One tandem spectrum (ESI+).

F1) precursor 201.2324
mz 70.0654 intens 57 = C4H8N+ (loss of C8H21N) / mz 72.0808 intens 145 = C4H10N+ (loss of C8H19N) / mz 82.9390 intens 41 /
mz 100.1120 intens 126 = C6H14N+ (loss of C6H15N) / mz 128.1433 intens 999 = C8H18N+ (loss of C4H11N) / mz 155.0957 intens 62 /
mz 178.2145 intens 52 / mz 178.7823 intens 57
Result: Ion C12H29N2+, likely [M+H]+ of C12H28N2; structure open. Likely class: Organonitrogen compounds. (p = 0.96). Eluted at 62 s.

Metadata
Organism: Mus musculus
Mass spectrometer: Q Exactive
Material: jejunum
Extract: 70% methanol
Genotype: wild type
Project: BAAT knockout mouse metabolome
Keywords: Mouse, bile acid, BAAT
MassIVE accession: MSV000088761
